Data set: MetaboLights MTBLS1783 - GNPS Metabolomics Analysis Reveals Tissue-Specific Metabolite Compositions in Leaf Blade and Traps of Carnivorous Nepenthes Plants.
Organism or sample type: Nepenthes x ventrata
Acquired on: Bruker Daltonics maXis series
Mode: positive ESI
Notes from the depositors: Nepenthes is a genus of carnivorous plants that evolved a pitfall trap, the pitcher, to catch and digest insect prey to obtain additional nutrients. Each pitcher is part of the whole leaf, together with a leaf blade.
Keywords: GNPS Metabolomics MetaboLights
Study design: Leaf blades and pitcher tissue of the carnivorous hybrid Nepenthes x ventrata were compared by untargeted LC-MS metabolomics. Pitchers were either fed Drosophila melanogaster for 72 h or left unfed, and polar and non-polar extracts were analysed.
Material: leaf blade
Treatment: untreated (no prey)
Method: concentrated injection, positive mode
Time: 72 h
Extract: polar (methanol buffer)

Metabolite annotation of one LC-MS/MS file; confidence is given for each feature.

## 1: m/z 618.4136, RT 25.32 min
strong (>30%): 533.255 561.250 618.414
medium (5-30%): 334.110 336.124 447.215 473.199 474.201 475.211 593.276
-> No confident match or formula.

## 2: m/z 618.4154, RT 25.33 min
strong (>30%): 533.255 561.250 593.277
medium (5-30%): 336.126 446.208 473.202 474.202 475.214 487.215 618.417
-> Unassigned.

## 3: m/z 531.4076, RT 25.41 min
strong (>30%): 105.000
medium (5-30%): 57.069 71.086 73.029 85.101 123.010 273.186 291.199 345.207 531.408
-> C30H59O5S+; most likely C30H58O5S as [M+H]+. No structure assigned. (p = 0.94).
Possible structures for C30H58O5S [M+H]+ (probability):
  Didodecyl 3,3'-sulphinylbispropionate, CCCCCCCCCCCCOC(=O)CC[S+]([O-])CCC(=O)OCCCCCCCCCCCC (0.30)
  CCCCCCCCCCCCOC(=O)CCSCCC(=O)OCCCCCCC(O)CCCCC (0.04)
  CCCCCCCCCCCCOC(=O)CCSCC(O)C(=O)OCCCCCCCCCCCC (0.03)
  CCCCCCCCCCCCOC(=O)CCSCCC(=O)OCCCCCCCCCCCCO (in silico) (0.03)
  something else (0.60)
Assigned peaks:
  71.086 C5H11+
  73.029 C3H5O2+
  85.101 C6H13+
  105.000 C3H5O2S+
  123.010 C3H7O3S+
  345.207 C18H33O4S+
  531.408 C30H59O5S+ precursor

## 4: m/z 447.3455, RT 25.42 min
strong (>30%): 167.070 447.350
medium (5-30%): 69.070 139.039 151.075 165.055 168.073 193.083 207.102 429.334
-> The ion is C28H47O4+. (p = 0.91).
Assigned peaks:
  69.070 C5H9+
  139.039 C7H7O3+
  151.075 C9H11O2+
  165.055 C9H9O3+
  167.070 C9H11O3+
  429.334 C28H45O3+
  447.350 C28H47O4+ precursor

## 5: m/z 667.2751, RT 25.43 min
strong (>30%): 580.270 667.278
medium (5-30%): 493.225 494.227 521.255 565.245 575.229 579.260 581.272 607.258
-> No confident match or formula.

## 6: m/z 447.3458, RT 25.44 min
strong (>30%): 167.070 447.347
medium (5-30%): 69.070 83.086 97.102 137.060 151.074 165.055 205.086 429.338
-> The ion is C28H47O4+. (p = 0.91).
Assigned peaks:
  69.070 C5H9+
  83.086 C6H11+
  97.102 C7H13+
  137.060 C8H9O2+
  151.074 C9H11O2+
  165.055 C9H9O3+
  167.070 C9H11O3+
  447.347 C28H47O4+ precursor

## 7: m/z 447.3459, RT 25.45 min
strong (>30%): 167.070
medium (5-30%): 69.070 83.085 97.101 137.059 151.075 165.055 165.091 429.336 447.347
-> The ion is C28H47O4+. (p = 0.91).
Assigned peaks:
  69.070 C5H9+
  83.085 C6H11+
  97.101 C7H13+
  137.059 C8H9O2+
  151.075 C9H11O2+
  165.091 C10H13O2+
  167.070 C9H11O3+
  429.336 C28H45O3+
  447.347 C28H47O4+ precursor

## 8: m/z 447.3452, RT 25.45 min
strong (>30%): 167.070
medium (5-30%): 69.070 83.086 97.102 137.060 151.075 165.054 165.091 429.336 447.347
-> The ion is C28H47O4+. (p = 0.91).
Assigned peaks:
  69.070 C5H9+
  83.086 C6H11+
  97.102 C7H13+
  137.060 C8H9O2+
  151.075 C9H11O2+
  165.054 C9H9O3+
  165.091 C10H13O2+
  167.070 C9H11O3+
  429.336 C28H45O3+
  447.347 C28H47O4+ precursor

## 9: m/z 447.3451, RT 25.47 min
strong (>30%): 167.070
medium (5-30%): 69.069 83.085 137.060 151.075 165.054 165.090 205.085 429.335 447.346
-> The ion is C28H47O4+. (p = 0.91).
Assigned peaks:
  69.069 C5H9+
  83.085 C6H11+
  137.060 C8H9O2+
  151.075 C9H11O2+
  165.054 C9H9O3+
  165.090 C10H13O2+
  167.070 C9H11O3+
  205.085 C12H13O3+
  429.335 C28H45O3+
  447.346 C28H47O4+ precursor

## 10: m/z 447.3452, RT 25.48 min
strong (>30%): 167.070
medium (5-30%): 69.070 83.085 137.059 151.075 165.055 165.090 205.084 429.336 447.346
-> The ion is C28H47O4+. (p = 0.91).
Assigned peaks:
  69.070 C5H9+
  83.085 C6H11+
  137.059 C8H9O2+
  151.075 C9H11O2+
  165.055 C9H9O3+
  165.090 C10H13O2+
  167.070 C9H11O3+
  205.084 C12H13O3+
  429.336 C28H45O3+
  447.346 C28H47O4+ precursor

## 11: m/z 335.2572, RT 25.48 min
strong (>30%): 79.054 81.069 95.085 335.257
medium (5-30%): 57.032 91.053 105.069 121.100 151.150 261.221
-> The ion is C21H35O3+. (p = 0.99).
Assigned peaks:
  57.032 C3H5O+
  79.054 C6H7+
  81.069 C6H9+
  91.053 C7H7+
  95.085 C7H11+
  105.069 C8H9+
  121.100 C9H13+
  261.221 C18H29O+
  335.257 C21H35O3+ precursor

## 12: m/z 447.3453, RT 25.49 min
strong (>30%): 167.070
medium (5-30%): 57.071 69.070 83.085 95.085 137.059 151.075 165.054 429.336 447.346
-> The ion is C28H47O4+. (p = 0.91).
Assigned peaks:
  57.071 C4H9+
  69.070 C5H9+
  83.085 C6H11+
  95.085 C7H11+
  137.059 C8H9O2+
  151.075 C9H11O2+
  165.054 C9H9O3+
  167.070 C9H11O3+
  429.336 C28H45O3+
  447.346 C28H47O4+ precursor

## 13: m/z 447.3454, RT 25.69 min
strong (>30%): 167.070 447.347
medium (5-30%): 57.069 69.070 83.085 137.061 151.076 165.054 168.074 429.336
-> The ion is C28H47O4+. (p = 0.91).
Assigned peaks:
  57.069 C4H9+
  69.070 C5H9+
  83.085 C6H11+
  151.076 C9H11O2+
  165.054 C9H9O3+
  167.070 C9H11O3+
  429.336 C28H45O3+
  447.347 C28H47O4+ precursor

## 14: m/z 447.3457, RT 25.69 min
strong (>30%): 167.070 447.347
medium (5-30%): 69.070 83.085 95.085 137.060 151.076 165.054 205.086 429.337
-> The ion is C28H47O4+. (p = 0.91).
Assigned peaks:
  69.070 C5H9+
  83.085 C6H11+
  95.085 C7H11+
  137.060 C8H9O2+
  151.076 C9H11O2+
  165.054 C9H9O3+
  167.070 C9H11O3+
  205.086 C12H13O3+
  447.347 C28H47O4+ precursor

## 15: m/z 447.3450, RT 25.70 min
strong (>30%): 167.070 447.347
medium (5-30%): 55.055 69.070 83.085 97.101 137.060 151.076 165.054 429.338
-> The ion is C28H47O4+. (p = 0.91).
Assigned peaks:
  55.055 C4H7+
  69.070 C5H9+
  83.085 C6H11+
  97.101 C7H13+
  137.060 C8H9O2+
  151.076 C9H11O2+
  165.054 C9H9O3+
  167.070 C9H11O3+
  447.347 C28H47O4+ precursor

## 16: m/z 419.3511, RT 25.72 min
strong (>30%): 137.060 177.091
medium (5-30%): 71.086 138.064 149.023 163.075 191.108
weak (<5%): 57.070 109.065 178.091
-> C27H47O3+; most likely C27H46O3 as [M+H]+. No structure assigned. Likely class: Prenol lipids. (p = 0.94).
Possible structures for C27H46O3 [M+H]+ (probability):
  Cc1cc(O)cc2c1OC(C)(CCCC(C)CCCC(C)CCCC(C)CO)CC2 (0.49)
  something else (0.51)
Assigned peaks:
  57.070 C4H9+
  71.086 C5H11+
  109.065 C7H9O+
  137.060 C8H9O2+
  163.075 C10H11O2+
  177.091 C11H13O2+

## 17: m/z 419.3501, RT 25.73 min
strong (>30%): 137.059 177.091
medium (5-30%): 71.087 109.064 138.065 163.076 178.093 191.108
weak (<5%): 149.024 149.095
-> C27H47O3+; most likely C27H46O3 as [M+H]+. No structure assigned. Likely class: Prenol lipids. (p = 0.94).
Possible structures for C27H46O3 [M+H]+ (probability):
  Cc1cc(O)cc2c1OC(C)(CCCC(C)CCCC(C)CCCC(C)CO)CC2 (0.49)
  something else (0.51)
Assigned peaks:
  109.064 C7H9O+
  137.059 C8H9O2+
  149.095 C10H13O+
  177.091 C11H13O2+

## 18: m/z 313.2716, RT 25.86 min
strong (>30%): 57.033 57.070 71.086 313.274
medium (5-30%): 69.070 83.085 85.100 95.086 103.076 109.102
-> The ion is C19H37O3+. (p = 1.00).
Assigned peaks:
  57.033 C3H5O+
  57.070 C4H9+
  69.070 C5H9+
  71.086 C5H11+
  83.085 C6H11+
  95.086 C7H11+
  103.076 C5H11O2+
  109.102 C8H13+
  313.274 C19H37O3+ precursor

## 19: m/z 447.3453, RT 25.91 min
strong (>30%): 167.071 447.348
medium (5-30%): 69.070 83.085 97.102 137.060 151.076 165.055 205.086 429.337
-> The ion is C28H47O4+. (p = 0.91).
Assigned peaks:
  69.070 C5H9+
  83.085 C6H11+
  97.102 C7H13+
  137.060 C8H9O2+
  151.076 C9H11O2+
  165.055 C9H9O3+
  167.071 C9H11O3+
  447.348 C28H47O4+ precursor

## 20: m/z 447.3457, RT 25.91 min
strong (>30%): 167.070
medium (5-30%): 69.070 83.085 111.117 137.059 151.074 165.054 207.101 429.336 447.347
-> The ion is C28H47O4+. (p = 0.91).
Assigned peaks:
  69.070 C5H9+
  83.085 C6H11+
  111.117 C8H15+
  137.059 C8H9O2+
  151.074 C9H11O2+
  165.054 C9H9O3+
  167.070 C9H11O3+
  207.101 C12H15O3+
  429.336 C28H45O3+
  447.347 C28H47O4+ precursor

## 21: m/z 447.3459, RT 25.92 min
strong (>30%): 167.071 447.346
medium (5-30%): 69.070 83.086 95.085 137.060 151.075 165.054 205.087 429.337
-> The ion is C28H47O4+. (p = 0.91).
Assigned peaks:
  69.070 C5H9+
  95.085 C7H11+
  151.075 C9H11O2+
  165.054 C9H9O3+
  167.071 C9H11O3+
  447.346 C28H47O4+ precursor

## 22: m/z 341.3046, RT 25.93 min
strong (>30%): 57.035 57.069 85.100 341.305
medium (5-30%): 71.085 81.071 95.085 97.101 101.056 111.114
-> The ion is C21H41O3+. Likely class: Glycerolipids. (p = 0.97).
Assigned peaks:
  57.069 C4H9+
  71.085 C5H11+
  85.100 C6H13+
  95.085 C7H11+
  97.101 C7H13+
  341.305 C21H41O3+ precursor

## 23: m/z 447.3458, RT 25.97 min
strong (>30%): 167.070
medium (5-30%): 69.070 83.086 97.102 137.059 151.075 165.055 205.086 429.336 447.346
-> The ion is C28H47O4+. (p = 0.91).
Assigned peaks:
  69.070 C5H9+
  83.086 C6H11+
  97.102 C7H13+
  137.059 C8H9O2+
  151.075 C9H11O2+
  165.055 C9H9O3+
  167.070 C9H11O3+
  205.086 C12H13O3+
  429.336 C28H45O3+
  447.346 C28H47O4+ precursor

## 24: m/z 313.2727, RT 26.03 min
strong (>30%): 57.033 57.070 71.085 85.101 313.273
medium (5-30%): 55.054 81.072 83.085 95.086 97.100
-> The ion is C19H37O3+. Likely class: Glycerolipids. (p = 1.00).
Assigned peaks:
  55.054 C4H7+
  57.033 C3H5O+
  57.070 C4H9+
  71.085 C5H11+
  83.085 C6H11+
  85.101 C6H13+
  97.100 C7H13+
  313.273 C19H37O3+ precursor

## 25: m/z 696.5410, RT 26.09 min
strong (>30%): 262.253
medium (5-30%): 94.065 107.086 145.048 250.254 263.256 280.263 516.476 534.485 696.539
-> C40H74NO8+; most likely C40H73NO8 as [M+H]+. No structure assigned. Likely class: Sphingolipids. (p = 0.91).
Assigned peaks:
  94.065 C6H8N+
  107.086 C8H11+
  145.048 C6H9O4+
  262.253 C18H32N+
  280.263 C18H34NO+
  516.476 C34H62NO2+
  534.485 C34H64NO3+
  696.539 C40H74NO8+ precursor

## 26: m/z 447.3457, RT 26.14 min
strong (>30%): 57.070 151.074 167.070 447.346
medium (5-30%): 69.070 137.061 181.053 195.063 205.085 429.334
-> The ion is C28H47O4+. (p = 0.91).
Assigned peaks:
  57.070 C4H9+
  69.070 C5H9+
  151.074 C9H11O2+
  167.070 C9H11O3+
  205.085 C12H13O3+
  429.334 C28H45O3+
  447.346 C28H47O4+ precursor

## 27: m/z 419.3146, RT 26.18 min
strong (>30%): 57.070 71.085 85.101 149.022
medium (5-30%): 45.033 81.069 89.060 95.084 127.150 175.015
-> C26H43O4+; most likely C26H42O4 as [M+H]+. No structure assigned. Likely class: Benzene and substituted derivatives. (p = 0.90).
Possible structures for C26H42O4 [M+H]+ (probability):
  Maxacalcitol, C=C1C(=CC=C2CCCC3(C)C2CCC3C(C)OCCC(C)(C)O)CC(O)CC1O (0.26)
  Diisononyl phthalate, CC(C)CCCCCCOC(=O)c1ccccc1C(=O)OCCCCCCC(C)C (0.08)
  bis(4,5-dimethylheptyl) benzene-1,2-dicarboxylate, CCC(C)C(C)CCCOC(=O)c1ccccc1C(=O)OCCCC(C)C(C)CC (0.06)
  bis(4,5,5-trimethylhexyl) benzene-1,2-dicarboxylate, CC(CCCOC(=O)c1ccccc1C(=O)OCCCC(C)C(C)(C)C)C(C)(C)C (0.05)
  bis(4,6-dimethylheptyl) benzene-1,2-dicarboxylate, CC(C)CC(C)CCCOC(=O)c1ccccc1C(=O)OCCCC(C)CC(C)C (0.04)
  something else (0.51)
Assigned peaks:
  45.033 C2H5O+
  57.070 C4H9+
  71.085 C5H11+
  81.069 C6H9+
  85.101 C6H13+
  149.022 C8H5O3+

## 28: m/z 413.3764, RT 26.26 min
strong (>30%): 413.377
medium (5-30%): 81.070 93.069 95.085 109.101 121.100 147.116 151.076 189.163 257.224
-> The ion is C29H49O+. (p = 0.99).
Assigned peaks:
  81.070 C6H9+
  93.069 C7H9+
  95.085 C7H11+
  109.101 C8H13+
  121.100 C9H13+
  147.116 C11H15+
  189.163 C14H21+
  413.377 C29H49O+ precursor

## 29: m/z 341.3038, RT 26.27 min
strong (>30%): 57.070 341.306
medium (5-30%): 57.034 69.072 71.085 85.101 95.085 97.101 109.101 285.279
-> The ion is C21H41O3+. Likely class: Glycerolipids. (p = 1.00).
Assigned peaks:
  57.034 C3H5O+
  57.070 C4H9+
  71.085 C5H11+
  85.101 C6H13+
  95.085 C7H11+
  97.101 C7H13+
  109.101 C8H13+
  285.279 C18H37O2+
  341.306 C21H41O3+ precursor

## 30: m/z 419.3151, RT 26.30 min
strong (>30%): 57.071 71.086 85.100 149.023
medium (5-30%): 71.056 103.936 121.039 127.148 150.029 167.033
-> The ion is C26H43O4+. Likely class: Benzene and substituted derivatives. (p = 0.98).
Possible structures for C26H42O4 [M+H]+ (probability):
  Diisononyl phthalate, CC(C)CCCCCCOC(=O)c1ccccc1C(=O)OCCCCCCC(C)C (0.10)
  Maxacalcitol, C=C1C(=CC=C2CCCC3(C)C2CCC3C(C)OCCC(C)(C)O)CC(O)CC1O (0.08)
  bis(4,6-dimethylheptyl) benzene-1,2-dicarboxylate, CC(C)CC(C)CCCOC(=O)c1ccccc1C(=O)OCCCC(C)CC(C)C (0.07)
  bis(3,4,4-trimethylhexyl) benzene-1,2-dicarboxylate, CCC(C)(C)C(C)CCOC(=O)c1ccccc1C(=O)OCCC(C)C(C)(C)CC (0.04)
  something else (0.71)
Assigned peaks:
  71.086 C5H11+
  85.100 C6H13+
  127.148 C9H19+
  149.023 C8H5O3+
  167.033 C8H7O4+

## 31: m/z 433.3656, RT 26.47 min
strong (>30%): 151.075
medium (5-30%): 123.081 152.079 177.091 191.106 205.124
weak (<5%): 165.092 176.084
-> C28H49O3+; most likely C28H48O3 as [M+H]+. No structure assigned. Likely class: Prenol lipids. (p = 0.94).
Possible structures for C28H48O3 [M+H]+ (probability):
  13'-Hydroxy-gamma-tocopherol, Cc1c(O)cc2c(c1C)OC(C)(CCCC(C)CCCC(C)CCCC(C)CO)CC2 (0.30)
  Cc1cc(O)c(C)c2c1OC(C)(CCCC(C)CCCC(C)CCCC(C)CO)CC2 (in silico) (0.04)
  something else (0.66)
Assigned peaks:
  123.081 C8H11O+
  151.075 C9H11O2+
  177.091 C11H13O2+
  191.106 C12H15O2+

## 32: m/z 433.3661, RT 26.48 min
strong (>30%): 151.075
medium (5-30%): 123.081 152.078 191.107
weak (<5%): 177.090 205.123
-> C28H49O3+; most likely C28H48O3 as [M+H]+. No structure assigned. Likely class: Prenol lipids. (p = 0.96).
Possible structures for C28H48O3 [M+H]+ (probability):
  13'-Hydroxy-gamma-tocopherol, Cc1c(O)cc2c(c1C)OC(C)(CCCC(C)CCCC(C)CCCC(C)CO)CC2 (0.30)
  Cc1cc(O)c(C)c2c1OC(C)(CCCC(C)CCCC(C)CCCC(C)CO)CC2 (in silico) (0.04)
  something else (0.66)
Assigned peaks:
  123.081 C8H11O+
  151.075 C9H11O2+
  191.107 C12H15O2+

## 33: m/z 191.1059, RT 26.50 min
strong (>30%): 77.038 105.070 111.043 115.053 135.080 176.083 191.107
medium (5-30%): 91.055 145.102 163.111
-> The ion is C12H15O2+. (p = 0.99).
Assigned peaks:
  77.038 C6H5+
  105.070 C8H9+
  111.043 C6H7O2+
  115.053 C9H7+
  135.080 C9H11O+
  163.111 C11H15O+
  176.083 C11H12O2+•
  191.107 C12H15O2+ precursor

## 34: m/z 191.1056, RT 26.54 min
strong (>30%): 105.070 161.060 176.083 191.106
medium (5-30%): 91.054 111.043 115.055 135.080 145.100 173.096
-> The ion is C12H15O2+. (p = 0.99).
Assigned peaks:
  91.054 C7H7+
  105.070 C8H9+
  111.043 C6H7O2+
  115.055 C9H7+
  135.080 C9H11O+
  145.100 C11H13+
  161.060 C10H9O2+
  173.096 C12H13O+
  176.083 C11H12O2+•
  191.106 C12H15O2+ precursor

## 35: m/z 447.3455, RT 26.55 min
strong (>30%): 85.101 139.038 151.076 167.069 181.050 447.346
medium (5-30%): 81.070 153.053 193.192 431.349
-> The ion is C28H47O4+. (p = 0.94).
Assigned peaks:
  81.070 C6H9+
  85.101 C6H13+
  139.038 C7H7O3+
  167.069 C9H11O3+
  181.050 C9H9O4+
  447.346 C28H47O4+ precursor

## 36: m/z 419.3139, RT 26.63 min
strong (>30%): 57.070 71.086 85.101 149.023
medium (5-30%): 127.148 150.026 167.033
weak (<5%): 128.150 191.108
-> Formula C26H42O4 ([M+H]+), rings plus double bonds: 6. No structure assigned.
Assigned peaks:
  57.070 C4H9+
  71.086 C5H11+
  85.101 C6H13+
  127.148 C9H19+
  149.023 C8H5O3+
  167.033 C8H7O4+

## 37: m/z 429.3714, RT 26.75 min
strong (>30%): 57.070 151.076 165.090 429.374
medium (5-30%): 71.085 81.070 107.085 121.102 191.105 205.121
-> The ion is C29H49O2+. (p = 0.96).
Assigned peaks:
  57.070 C4H9+
  71.085 C5H11+
  81.070 C6H9+
  107.085 C8H11+
  121.102 C9H13+
  165.090 C10H13O2+
  191.105 C12H15O2+
  205.121 C13H17O2+
  429.374 C29H49O2+ precursor

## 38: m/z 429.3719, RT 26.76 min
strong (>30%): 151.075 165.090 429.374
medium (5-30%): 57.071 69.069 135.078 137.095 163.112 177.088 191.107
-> The ion is C29H49O2+. (p = 0.92).
Assigned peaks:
  69.069 C5H9+
  137.095 C9H13O+
  151.075 C9H11O2+
  163.112 C11H15O+
  165.090 C10H13O2+
  191.107 C12H15O2+
  429.374 C29H49O2+ precursor
